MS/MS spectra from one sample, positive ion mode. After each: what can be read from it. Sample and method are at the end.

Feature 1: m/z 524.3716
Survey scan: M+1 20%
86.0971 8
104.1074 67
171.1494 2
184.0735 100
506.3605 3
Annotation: lysophosphatidylcholine; LPC 18:0; C26H54NO7P; [M+H]+. The spectrum gives chain length, not branching or attachment site. RT 15.1 min. Energy setting: 30.
Peak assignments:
- 86.0971 = C5H12N+
- 104.1074 = C5H14NO+
- 184.0735 = C5H15NO4P+

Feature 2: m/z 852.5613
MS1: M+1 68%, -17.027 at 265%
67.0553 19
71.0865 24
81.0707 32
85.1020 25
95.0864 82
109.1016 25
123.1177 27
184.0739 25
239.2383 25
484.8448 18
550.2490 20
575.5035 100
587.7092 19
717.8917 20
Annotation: Precursor ion composition C43H83NO13P+; no structure assigned. RT 14.8 min. Energy setting: 30.
Peak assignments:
- 67.0553 = C5H7+
- 71.0865 = C5H11+
- 81.0707 = C6H9+
- 85.1020 = C6H13+
- 95.0864 = C7H11+
- 109.1016 = C8H13+
- 123.1177 = C9H15+
- 184.0739 = C5H15NO4P+
- 239.2383 = C16H31O+
- 575.5035 = C37H67O4+

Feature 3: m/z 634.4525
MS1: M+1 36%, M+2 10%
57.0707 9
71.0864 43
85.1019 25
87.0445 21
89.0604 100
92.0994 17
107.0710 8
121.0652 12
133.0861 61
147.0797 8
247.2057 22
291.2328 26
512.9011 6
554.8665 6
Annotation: Tentative: Nonoxynol-9 (C33H60O10, [M+NH4]+), CCCCCCCCCc1ccc(OCCOCCOCCOCCOCCOCCOCCOCCOCCO)cc1, or a close isomer. Belongs to Phenol ethers. RT 14.3 min. Energy setting: 30.
Peak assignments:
- 57.0707 = C4H9+
- 71.0864 = C5H11+
- 85.1019 = C6H13+
- 87.0445 = C4H7O2+
- 89.0604 = C4H9O2+
- 107.0710 = C4H11O3+
- 121.0652 = C8H9O+
- 133.0861 = C6H13O3+
- 247.2057 = C17H27O+
- 291.2328 = C19H31O2+

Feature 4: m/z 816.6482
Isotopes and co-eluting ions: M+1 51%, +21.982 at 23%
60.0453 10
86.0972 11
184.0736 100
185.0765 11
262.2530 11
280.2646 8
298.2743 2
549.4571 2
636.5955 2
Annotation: Fragments are those of a phosphatidylcholine. Mass fits PC 38:1, C46H90NO8P, as [M+H]+. RT 14.2 min. Energy setting: 30.
Peak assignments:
- 60.0453 = C2H6NO+
- 86.0972 = C5H12N+
- 184.0736 = C5H15NO4P+
- 262.2530 = C18H32N+
- 280.2646 = C18H34NO+

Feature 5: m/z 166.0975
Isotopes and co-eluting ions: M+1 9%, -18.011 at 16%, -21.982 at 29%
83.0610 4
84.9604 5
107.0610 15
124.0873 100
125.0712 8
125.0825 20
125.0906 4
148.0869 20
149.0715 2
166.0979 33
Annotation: No confident match or formula. RT 16.4 min. Energy setting: 30.

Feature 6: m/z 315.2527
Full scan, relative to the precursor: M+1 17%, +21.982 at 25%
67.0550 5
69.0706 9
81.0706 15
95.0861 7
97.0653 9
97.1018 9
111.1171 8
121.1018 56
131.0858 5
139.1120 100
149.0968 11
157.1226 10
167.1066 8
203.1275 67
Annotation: C18H34O4, seen as [M+H]+. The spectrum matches Dibutyl sebacate, CCCCOC(=O)CCCCCCCCC(=O)OCCCC (MSI level 2). RT 16.2 min. Energy setting: 30.
Peak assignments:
- 67.0550 = C5H7+
- 69.0706 = C5H9+
- 81.0706 = C6H9+
- 95.0861 = C7H11+
- 97.0653 = C6H9O+
- 97.1018 = C7H13+
- 111.1171 = C8H15+
- 121.1018 = C9H13+
- 131.0858 = C10H11+
- 139.1120 = C9H15O+
- 149.0968 = C10H13O+
- 157.1226 = C9H17O2+ (piece *CCCCC(=O)OCCCC)
- 167.1066 = C10H15O2+

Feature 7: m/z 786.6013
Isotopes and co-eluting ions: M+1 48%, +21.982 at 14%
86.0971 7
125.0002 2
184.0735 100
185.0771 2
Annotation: phosphatidylcholine; PC 36:2; C44H84NO8P; [M+H]+. Only the total of carbons and double bonds is known. RT 15.7 min. Energy setting: 30.
Peak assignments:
- 86.0971 = C5H12N+
- 184.0735 = C5H15NO4P+

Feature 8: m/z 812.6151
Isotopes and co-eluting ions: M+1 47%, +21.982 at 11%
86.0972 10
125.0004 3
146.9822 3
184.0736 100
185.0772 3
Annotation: No annotation. RT 16.3 min. Energy setting: 30.

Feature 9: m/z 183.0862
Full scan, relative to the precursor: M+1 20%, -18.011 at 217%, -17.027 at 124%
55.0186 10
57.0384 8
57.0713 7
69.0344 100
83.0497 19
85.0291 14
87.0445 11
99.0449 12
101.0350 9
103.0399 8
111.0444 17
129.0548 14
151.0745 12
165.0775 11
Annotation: Formula C6H14O6, ion [M+H]+. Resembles Mannitol (C(O)(C(O)CO)C(O)C(O)CO) but not peak for peak; possibly an isomer. RT 17.1 min. Energy setting: 30.
Peak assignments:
- 55.0186 = C3H3O+
- 69.0344 = C4H5O+
- 83.0497 = C5H7O+
- 85.0291 = C4H5O2+
- 87.0445 = C4H7O2+
- 99.0449 = C5H7O2+
- 103.0399 = C4H7O3+
- 111.0444 = C6H7O2+
- 129.0548 = C6H9O3+
- 165.0775 = C6H13O5+

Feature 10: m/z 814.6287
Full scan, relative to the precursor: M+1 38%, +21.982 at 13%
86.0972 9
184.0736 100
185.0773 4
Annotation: phosphatidylcholine; PC 38:2; C46H88NO8P; [M+H]+. RT 14.3 min. Energy setting: 30.
Peak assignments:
- 86.0972 = C5H12N+
- 184.0736 = C5H15NO4P+

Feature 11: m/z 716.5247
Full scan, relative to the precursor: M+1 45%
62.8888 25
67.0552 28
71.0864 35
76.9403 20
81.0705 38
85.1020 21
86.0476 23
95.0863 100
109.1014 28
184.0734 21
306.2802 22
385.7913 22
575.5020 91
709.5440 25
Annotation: Precursor ion composition C39H75NO8P+; no structure assigned. RT 16.3 min. Energy setting: 30.
Peak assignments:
- 67.0552 = C5H7+
- 71.0864 = C5H11+
- 81.0705 = C6H9+
- 85.1020 = C6H13+
- 95.0863 = C7H11+
- 109.1014 = C8H13+
- 184.0734 = C5H15NO4P+
- 306.2802 = C20H36NO+

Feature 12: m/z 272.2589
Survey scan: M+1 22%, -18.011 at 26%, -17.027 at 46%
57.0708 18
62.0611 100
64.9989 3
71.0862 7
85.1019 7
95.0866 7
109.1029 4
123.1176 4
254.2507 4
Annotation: C16H33NO2, seen as [M+H]+. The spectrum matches Myristoyl Ethanolamide, CCCCCCCCCCCCCC(=O)NCCO (MSI level 2). In shorthand, NAE 14:0. Chain isomers are possible. Class: Organic nitrogen compounds > Organonitrogen compounds. RT 14.1 min. Energy setting: 30.
Peak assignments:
- 57.0708 = C4H9+
- 62.0611 = C2H8NO+
- 71.0862 = C5H11+
- 85.1019 = C6H13+
- 95.0866 = C7H11+

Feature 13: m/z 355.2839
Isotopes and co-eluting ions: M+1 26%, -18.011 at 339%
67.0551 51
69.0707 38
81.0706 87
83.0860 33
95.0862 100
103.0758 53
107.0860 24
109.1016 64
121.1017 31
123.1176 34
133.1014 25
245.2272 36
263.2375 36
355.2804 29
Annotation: Level 3: C21H38O4 | [M+H]+ | MG 18:2 or isomer. The chain is known only by its carbons and double bonds. Compound class: monoacylglycerol. RT 15.3 min. Energy setting: 30.
Peak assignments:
- 81.0706 = C6H9+
- 83.0860 = C6H11+
- 95.0862 = C7H11+
- 107.0860 = C8H11+
- 109.1016 = C8H13+
- 121.1017 = C9H13+
- 123.1176 = C9H15+
- 133.1014 = C10H13+
- 245.2272 = C18H29+
- 263.2375 = C18H31O+

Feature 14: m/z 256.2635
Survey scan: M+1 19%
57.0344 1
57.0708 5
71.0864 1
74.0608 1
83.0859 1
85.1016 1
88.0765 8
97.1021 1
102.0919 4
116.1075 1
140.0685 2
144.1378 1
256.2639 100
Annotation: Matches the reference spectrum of Palmitamide. Formula C16H33NO, ion [M+H]+, structure CCCCCCCCCCCCCCCC(N)=O. Shorthand FA 16:0 amide. Branching and double-bond position are not determined by this spectrum. RT 16.3 min. Energy setting: 30.
Peak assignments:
- 57.0708 = C4H9+
- 71.0864 = C5H11+
- 74.0608 = C3H8NO+
- 83.0859 = C6H11+
- 85.1016 = C6H13+
- 88.0765 = C4H10NO+
- 97.1021 = C7H13+
- 102.0919 = C5H12NO+
- 116.1075 = C6H14NO+
- 256.2639 = C16H34NO+ precursor

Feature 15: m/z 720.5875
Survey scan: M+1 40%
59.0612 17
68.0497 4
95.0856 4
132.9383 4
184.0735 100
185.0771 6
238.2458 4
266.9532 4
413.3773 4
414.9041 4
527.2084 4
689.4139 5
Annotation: [M+H]+ of PC O-32:0, C40H82NO7P (rule-based lipid annotation). RT 16.2 min. Energy setting: 30.
Peak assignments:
- 184.0735 = C5H15NO4P+

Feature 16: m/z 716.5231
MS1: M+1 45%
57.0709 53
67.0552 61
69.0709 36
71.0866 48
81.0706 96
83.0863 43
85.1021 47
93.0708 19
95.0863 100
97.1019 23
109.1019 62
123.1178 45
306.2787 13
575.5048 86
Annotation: PE 34:2, C39H74NO8P, [M+H]+; phosphatidylethanolamine by its class-specific fragments. RT 15.1 min. Energy setting: 30.
Peak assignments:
- 57.0709 = C4H9+
- 67.0552 = C5H7+
- 69.0709 = C5H9+
- 71.0866 = C5H11+
- 81.0706 = C6H9+
- 83.0863 = C6H11+
- 85.1021 = C6H13+
- 93.0708 = C7H9+
- 95.0863 = C7H11+
- 97.1019 = C7H13+
- 109.1019 = C8H13+
- 123.1178 = C9H15+
- 575.5048 = C37H67O4+

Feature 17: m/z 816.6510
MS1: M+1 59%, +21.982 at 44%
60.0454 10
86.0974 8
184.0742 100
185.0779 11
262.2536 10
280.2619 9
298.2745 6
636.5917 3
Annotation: Lipid: PC 38:1 (C46H90NO8P, [M+H]+). RT 14.6 min. Energy setting: 30.
Peak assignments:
- 60.0454 = C2H6NO+
- 86.0974 = C5H12N+
- 184.0742 = C5H15NO4P+
- 262.2536 = C18H32N+
- 298.2745 = C18H36NO2+

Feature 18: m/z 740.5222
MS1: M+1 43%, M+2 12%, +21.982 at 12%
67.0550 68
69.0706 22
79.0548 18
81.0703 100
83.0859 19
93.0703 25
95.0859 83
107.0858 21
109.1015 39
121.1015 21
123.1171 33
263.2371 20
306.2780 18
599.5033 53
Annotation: phosphatidylethanolamine; PE 36:4; C41H74NO8P; [M+H]+. RT 16.9 min. Energy setting: 30.
Peak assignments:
- 67.0550 = C5H7+
- 69.0706 = C5H9+
- 79.0548 = C6H7+
- 81.0703 = C6H9+
- 83.0859 = C6H11+
- 93.0703 = C7H9+
- 95.0859 = C7H11+
- 107.0858 = C8H11+
- 109.1015 = C8H13+
- 121.1015 = C9H13+
- 123.1171 = C9H15+
- 263.2371 = C18H31O+
- 599.5033 = C39H67O4+

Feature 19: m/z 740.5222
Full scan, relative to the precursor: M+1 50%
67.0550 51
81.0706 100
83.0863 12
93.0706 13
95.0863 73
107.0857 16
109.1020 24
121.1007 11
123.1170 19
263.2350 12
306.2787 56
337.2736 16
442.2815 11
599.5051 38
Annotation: PE 36:4, C41H74NO8P, [M+H]+; phosphatidylethanolamine by its class-specific fragments. RT 14.8 min. Energy setting: 30.
Peak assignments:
- 67.0550 = C5H7+
- 81.0706 = C6H9+
- 83.0863 = C6H11+
- 93.0706 = C7H9+
- 95.0863 = C7H11+
- 107.0857 = C8H11+
- 109.1020 = C8H13+
- 123.1170 = C9H15+
- 337.2736 = C21H37O3+
- 599.5051 = C39H67O4+

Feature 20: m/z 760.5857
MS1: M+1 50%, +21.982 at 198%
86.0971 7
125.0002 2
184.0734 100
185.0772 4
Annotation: Fragments are those of a phosphatidylcholine. Mass fits PC 34:1, C42H82NO8P, as [M+H]+. RT 15.3 min. Energy setting: 30.
Peak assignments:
- 86.0971 = C5H12N+
- 184.0734 = C5H15NO4P+

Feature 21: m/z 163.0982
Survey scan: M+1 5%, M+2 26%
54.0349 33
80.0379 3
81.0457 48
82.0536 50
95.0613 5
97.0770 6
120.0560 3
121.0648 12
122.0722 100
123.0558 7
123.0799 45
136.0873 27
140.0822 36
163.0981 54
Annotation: C8H12N4O, [M+H-H2O]+, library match (level 2). SMILES CCc1noc(C2CN=CNC2)n1. (Organoheterocyclic compounds). RT 17.0 min. Energy setting: 30.
Peak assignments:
- 54.0349 = C3H4N+
- 81.0457 = C4H5N2+
- 97.0770 = C5H9N2+
- 122.0722 = C6H8N3+
- 123.0799 = C6H9N3+•
- 136.0873 = C7H10N3+
- 163.0981 = C8H11N4+ precursor

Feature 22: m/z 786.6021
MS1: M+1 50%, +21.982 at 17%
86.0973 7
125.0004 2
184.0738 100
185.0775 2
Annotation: Fragments are those of a phosphatidylcholine. Mass fits PC 36:2, C44H84NO8P, as [M+H]+. RT 16.8 min. Energy setting: 30.
Peak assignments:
- 86.0973 = C5H12N+
- 184.0738 = C5H15NO4P+

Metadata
Source: Zea mays
MS platform: Thermo Q Exactive Orbitrap
Study design: Maize plants were grown under different temperature regimes (normal, hot day, hot day and hot night). Developing kernels were sampled at several days after pollination.
Method: positive mode
Time: 16 days after pollination
Treatment: control temperature (normal day / normal night)
Material: Maize kernel
Sample: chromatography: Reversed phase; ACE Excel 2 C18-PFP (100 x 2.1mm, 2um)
Study: 2014 Biotron Experiment Metabolites
Repository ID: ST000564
